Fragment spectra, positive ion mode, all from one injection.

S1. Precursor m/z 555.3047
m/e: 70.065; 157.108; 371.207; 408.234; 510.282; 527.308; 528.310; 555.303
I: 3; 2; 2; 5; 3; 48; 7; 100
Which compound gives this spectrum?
Ion C27H39N8O5+, likely [M+H]+ of C27H38N8O5; structure open. Likely class: Carboxylic acids and derivatives. It comes off at 868 s.
Peaks:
  70.065: C4H8N+
  157.108: C6H13N4O+
  371.207: C20H27N4O3+
  408.234: C18H30N7O4+
  510.282: C26H36N7O4+
  527.308: C26H39N8O4+
  555.303: precursor
Candidates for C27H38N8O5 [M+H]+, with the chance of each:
  N=C(N)NCCCC1NC(=O)C(Cc2ccccc2)NC(=O)CNC(=O)C2CCCN2C(=O)C2CCCN2C1=O (in silico) 0.07
  N=C(N)NCCCC1NC(=O)C2CCCN2C(=O)C(Cc2ccccc2)NC(=O)CNC(=O)C2CCCN2C1=O (in silico) 0.05
  N=C(N)NCCCC1NC(=O)C2CCCN2C(=O)CNC(=O)C2CCCN2C(=O)C(Cc2ccccc2)NC1=O (in silico) 0.03
  none of these 0.85

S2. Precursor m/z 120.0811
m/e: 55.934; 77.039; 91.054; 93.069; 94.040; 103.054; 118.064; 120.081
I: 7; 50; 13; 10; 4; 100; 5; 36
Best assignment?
Ion formula C8H10N+; adduct and structure open. It comes off at 799 s.
Peaks:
  77.039: C6H5+
  91.054: C7H7+
  93.069: C7H9+
  103.054: C8H7+
  120.081: precursor

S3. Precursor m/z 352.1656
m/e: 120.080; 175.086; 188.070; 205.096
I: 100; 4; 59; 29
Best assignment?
Putatively H-phe-trp-oh (C20H21N3O3, [M+H]+): NC(Cc1ccccc1)C(=O)NC(Cc1c[nH]c2ccccc12)C(=O)O. It comes off at 856 s.
Peaks:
  120.080: C8H10N+ phenylalanine immonium
  175.086: C10H11N2O+
  188.070: C11H10NO2+ from *C(Cc1c[nH]c2ccccc12)C(=O)O
  205.096: C11H13N2O2+ from *NC(Cc1c[nH]c2ccccc12)C(=O)O

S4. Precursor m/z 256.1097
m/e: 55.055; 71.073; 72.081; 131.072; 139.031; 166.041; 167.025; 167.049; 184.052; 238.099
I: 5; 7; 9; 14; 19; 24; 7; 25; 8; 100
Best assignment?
Neutral formula C13H18ClNO2 ([M+H]+); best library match Radafaxine, SMILES CC1NC(C)(C)COC1(O)c1cccc(Cl)c1. It comes off at 799 s.
Peaks:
  55.055: C4H7+
  72.081: C4H10N+
  131.072: C9H9N+•
  139.031: C8H8Cl+
  166.041: C9H9ClN+
  167.025: C9H8ClO+
  167.049: C9H10ClN+•
  184.052: C9H11ClNO+
  238.099: C13H17ClNO+

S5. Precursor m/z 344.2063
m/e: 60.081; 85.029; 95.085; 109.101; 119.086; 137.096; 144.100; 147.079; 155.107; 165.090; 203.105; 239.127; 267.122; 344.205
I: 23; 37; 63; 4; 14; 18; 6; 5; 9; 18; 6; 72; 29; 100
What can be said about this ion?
CAR 10:2;O2, C17H29NO6, [M+H]+; acylcarnitine by its class-specific fragments. It comes off at 852 s.
Peaks:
  60.081: C3H10N+
  85.029: C4H5O2+
  95.085: C7H11+
  109.101: C8H13+
  119.086: C9H11+
  137.096: C9H13O+
  155.107: C9H15O2+
  165.090: C10H13O2+
  239.127: C13H19O4+
  267.122: C14H19O5+
  344.205: precursor

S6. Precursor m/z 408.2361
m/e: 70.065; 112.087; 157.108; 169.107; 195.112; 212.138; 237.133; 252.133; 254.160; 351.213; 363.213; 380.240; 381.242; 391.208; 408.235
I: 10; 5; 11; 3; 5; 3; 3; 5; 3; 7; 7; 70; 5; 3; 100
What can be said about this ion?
Ion C18H30N7O4+, likely [M+H]+ of C18H29N7O4; structure open. Likely class: Carboxylic acids and derivatives. It comes off at 865 s.
Peaks:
  70.065: C4H8N+
  112.087: C5H10N3+
  157.108: C6H13N4O+
  169.107: C7H13N4O+
  195.112: C10H15N2O2+
  212.138: C10H18N3O2+
  252.133: C12H18N3O3+
  254.160: C11H20N5O2+
  351.213: C16H27N6O3+
  363.213: C17H27N6O3+
  380.240: C17H30N7O3+
  391.208: C18H27N6O4+
  408.235: precursor
Candidates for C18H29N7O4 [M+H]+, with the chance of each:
  N=C(N)NCCCC1NC(=O)C2CCCN2C(=O)C2CCCN2C(=O)CNC1=O (in silico) 0.14
  N=C(N)NCCCC1NC(=O)CNC(=O)C2CCCN2C(=O)C2CCCN2C1=O (in silico) 0.05
  none of these 0.81

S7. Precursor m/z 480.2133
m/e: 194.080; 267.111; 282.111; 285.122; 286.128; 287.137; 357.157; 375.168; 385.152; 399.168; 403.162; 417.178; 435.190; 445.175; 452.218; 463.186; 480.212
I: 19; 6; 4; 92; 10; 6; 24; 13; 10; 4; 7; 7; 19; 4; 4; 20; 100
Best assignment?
Ion C26H30N3O6+, likely [M+H]+ of C26H29N3O6; structure open. Likely class: Tetrapyrroles and derivatives. It comes off at 893 s.
Peaks:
  194.080: C10H12NO3+
  267.111: C16H15N2O2+
  282.111: C17H16NO3+
  285.122: C16H17N2O3+
  287.137: C16H19N2O3+
  357.157: C20H23NO5+•
  375.168: C23H23N2O3+
  385.152: C24H21N2O3+
  399.168: C25H23N2O3+
  403.162: C24H23N2O4+
  417.178: C25H25N2O4+
  435.190: C25H27N2O5+
  445.175: C26H25N2O5+
  452.218: C25H30N3O5+
  463.186: C26H27N2O6+
  480.212: precursor
Candidates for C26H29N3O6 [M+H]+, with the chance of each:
  C=CC1=C(C)C(=Cc2[nH]c(Cc3[nH]c(C=O)c(C)c3CCC(=O)O)c(CCC(=O)O)c2C)NC1=O 0.11
  C=CC1=C(C)C(=O)NC1=Cc1[nH]c(Cc2[nH]c(C=O)c(C)c2CCC(=O)O)c(CCC(=O)O)c1C 0.09
  none of these 0.80

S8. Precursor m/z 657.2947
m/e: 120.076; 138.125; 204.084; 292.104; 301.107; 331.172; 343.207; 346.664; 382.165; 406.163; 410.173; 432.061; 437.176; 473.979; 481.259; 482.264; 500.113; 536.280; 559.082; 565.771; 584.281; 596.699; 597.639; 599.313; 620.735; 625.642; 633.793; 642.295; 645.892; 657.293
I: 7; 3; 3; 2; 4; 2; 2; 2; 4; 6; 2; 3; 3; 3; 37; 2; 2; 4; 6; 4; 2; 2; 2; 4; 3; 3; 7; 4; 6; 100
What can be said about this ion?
Unassigned. It comes off at 911 s.

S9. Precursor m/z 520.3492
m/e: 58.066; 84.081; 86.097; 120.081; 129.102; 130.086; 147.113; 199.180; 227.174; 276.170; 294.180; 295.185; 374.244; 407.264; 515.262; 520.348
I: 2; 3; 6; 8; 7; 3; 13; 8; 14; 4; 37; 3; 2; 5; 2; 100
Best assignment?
Ion C27H46N5O5+, likely [M+H]+ of C27H45N5O5; structure open. Likely class: Polypeptides. It comes off at 843 s.
Peaks:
  58.066: C3H8N+
  84.081: C5H10N+
  86.097: C5H12N+
  120.081: C8H10N+
  129.102: C6H13N2O+
  130.086: C6H12NO2+
  147.113: C6H15N2O2+
  199.180: C11H23N2O+
  227.174: C12H23N2O2+
  276.170: C15H22N3O2+
  294.180: C15H24N3O3+
  374.244: C21H32N3O3+
  407.264: C21H35N4O4+
  520.348: precursor
Candidates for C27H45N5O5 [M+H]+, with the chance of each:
  CCCCC(N)C(=O)NC(CC(C)C)C(=O)NC(Cc1ccccc1)C(=O)NC(CCCCN)C(=O)O 0.05
  CCC(C)C(N)C(=O)NC(CC(C)C)C(=O)NC(Cc1ccccc1)C(=O)NC(CCCCN)C(=O)O (in silico) 0.05
  CCC(C)C(N)C(=O)NC(C(=O)NC(Cc1ccccc1)C(=O)NC(CCCCN)C(=O)O)C(C)CC (in silico) 0.03
  CC(C)CC(N)C(=O)NC(CC(C)C)C(=O)NC(Cc1ccccc1)C(=O)NC(CCCCN)C(=O)O (in silico) 0.03
  CCC(C)C(NC(=O)C(N)CC(C)C)C(=O)NC(Cc1ccccc1)C(=O)NC(CCCCN)C(=O)O (in silico) 0.03
  none of these 0.81

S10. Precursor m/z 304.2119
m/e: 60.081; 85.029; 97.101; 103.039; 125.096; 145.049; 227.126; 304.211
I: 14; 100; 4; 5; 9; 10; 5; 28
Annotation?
Lipid: CAR 8:0;O (C15H29NO5, [M+H]+). Only the carbons, unsaturation and extra oxygens of the chain are known. It comes off at 804 s.
Peaks:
  60.081: C3H10N+
  85.029: C4H5O2+
  97.101: C7H13+
  103.039: C4H7O3+
  125.096: C8H13O+
  145.049: C6H9O4+
  227.126: C12H19O4+
  304.211: precursor

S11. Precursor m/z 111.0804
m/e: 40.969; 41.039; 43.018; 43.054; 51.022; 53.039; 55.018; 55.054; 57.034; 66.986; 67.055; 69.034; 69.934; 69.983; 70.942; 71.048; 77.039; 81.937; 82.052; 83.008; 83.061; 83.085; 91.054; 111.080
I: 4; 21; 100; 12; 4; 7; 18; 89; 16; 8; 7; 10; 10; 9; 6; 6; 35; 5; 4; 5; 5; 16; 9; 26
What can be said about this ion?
Ion formula C7H11O+; adduct and structure open. It comes off at 913 s.
Peaks:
  41.039: C3H5+
  43.018: C2H3O+
  43.054: C3H7+
  51.022: C4H3+
  53.039: C4H5+
  55.018: C3H3O+
  55.054: C4H7+
  57.034: C3H5O+
  67.055: C5H7+
  71.048: C4H7O+
  77.039: C6H5+
  83.085: C6H11+
  111.080: precursor

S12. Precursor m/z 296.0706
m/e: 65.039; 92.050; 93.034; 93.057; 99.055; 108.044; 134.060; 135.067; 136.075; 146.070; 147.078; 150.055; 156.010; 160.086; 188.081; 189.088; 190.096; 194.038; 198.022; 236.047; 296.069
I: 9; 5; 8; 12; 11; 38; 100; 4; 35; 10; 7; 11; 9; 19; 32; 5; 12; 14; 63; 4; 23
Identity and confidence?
[M+H]+ of Acetyl-sulfamethoxazole (C12H13N3O4S); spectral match. O=C(C)Nc1ccc(S(=O)(=O)Nc2cc(C)on2)cc1 Regioisomers cannot be ruled out by MS2. It comes off at 872 s.
Peaks:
  65.039: C5H5+
  92.050: C6H6N+
  93.034: C6H5O+
  93.057: C6H7N+•
  99.055: C4H7N2O+ from *Nc1cc(C)on1
  108.044: C6H6NO+
  134.060: C8H8NO+ from *c1ccc(NC(C)=O)cc1
  136.075: C8H10NO+ from *c1ccc(NC(C)=O)cc1
  146.070: C8H8N3+
  150.055: C8H8NO2+
  160.086: C9H10N3+
  188.081: C10H10N3O+
  190.096: C10H12N3O+
  194.038: C8H8N3OS+
  198.022: C8H8NO3S+ from *S(=O)(=O)c1ccc(NC(C)=O)cc1
  236.047: C10H10N3O2S+
  296.069: precursor

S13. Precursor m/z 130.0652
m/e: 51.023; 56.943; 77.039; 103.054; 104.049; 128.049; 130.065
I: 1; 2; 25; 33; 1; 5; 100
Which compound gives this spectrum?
Ion formula C9H8N+; adduct and structure open. It comes off at 818 s.
Peaks:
  51.023: C4H3+
  77.039: C6H5+
  103.054: C8H7+
  104.049: C7H6N+
  130.065: precursor

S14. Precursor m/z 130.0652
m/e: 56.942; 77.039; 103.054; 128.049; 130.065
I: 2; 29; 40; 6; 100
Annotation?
Ion formula C9H8N+; adduct and structure open. It comes off at 818 s.
Peaks:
  77.039: C6H5+
  103.054: C8H7+
  130.065: precursor

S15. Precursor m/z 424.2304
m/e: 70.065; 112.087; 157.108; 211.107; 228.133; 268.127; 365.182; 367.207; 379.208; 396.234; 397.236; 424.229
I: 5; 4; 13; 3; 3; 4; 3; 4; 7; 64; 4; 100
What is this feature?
Ion C18H30N7O5+, likely [M+H]+ of C18H29N7O5; structure open. Likely class: Carboxylic acids and derivatives. It comes off at 812 s.
Peaks:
  70.065: C4H8N+
  112.087: C5H10N3+
  157.108: C6H13N4O+
  211.107: C10H15N2O3+
  228.133: C10H18N3O3+
  365.182: C17H25N4O5+
  367.207: C16H27N6O4+
  379.208: C17H27N6O4+
  396.234: C17H30N7O4+
  424.229: precursor
Candidates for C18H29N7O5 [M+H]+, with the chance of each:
  N=C(N)NCCCC1NC(=O)C2CCCN2C(=O)C2CC(O)CN2C(=O)CNC1=O (in silico) 0.18
  N=C(N)NCCCC1NC(=O)C2CC(O)CN2C(=O)CNC(=O)C2CCCN2C1=O (in silico) 0.04
  none of these 0.78

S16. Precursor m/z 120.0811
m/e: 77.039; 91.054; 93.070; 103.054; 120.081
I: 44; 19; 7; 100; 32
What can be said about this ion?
Ion formula C8H10N+; adduct and structure open. It comes off at 857 s.
Peaks:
  77.039: C6H5+
  91.054: C7H7+
  93.070: C7H9+
  103.054: C8H7+
  120.081: precursor

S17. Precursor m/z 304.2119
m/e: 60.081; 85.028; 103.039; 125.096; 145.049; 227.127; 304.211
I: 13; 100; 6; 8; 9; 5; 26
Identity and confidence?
Fragments are those of a acylcarnitine. Mass fits CAR 8:0;O, C15H29NO5, as [M+H]+. It comes off at 863 s.
Peaks:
  60.081: C3H10N+
  85.028: C4H5O2+
  103.039: C4H7O3+
  125.096: C8H13O+
  145.049: C6H9O4+
  227.127: C12H19O4+
  304.211: precursor

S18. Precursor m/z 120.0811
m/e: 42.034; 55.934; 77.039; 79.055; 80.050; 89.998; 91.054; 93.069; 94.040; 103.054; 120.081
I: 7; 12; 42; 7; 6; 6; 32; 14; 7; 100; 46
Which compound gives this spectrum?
Ion formula C8H10N+; adduct and structure open. It comes off at 894 s.
Peaks:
  42.034: C2H4N+
  77.039: C6H5+
  79.055: C6H7+
  80.050: C5H6N+
  91.054: C7H7+
  93.069: C7H9+
  103.054: C8H7+
  120.081: precursor

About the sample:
Source: Homo sapiens
MS platform: 6545 Q-TOF LC/MS
Dataset: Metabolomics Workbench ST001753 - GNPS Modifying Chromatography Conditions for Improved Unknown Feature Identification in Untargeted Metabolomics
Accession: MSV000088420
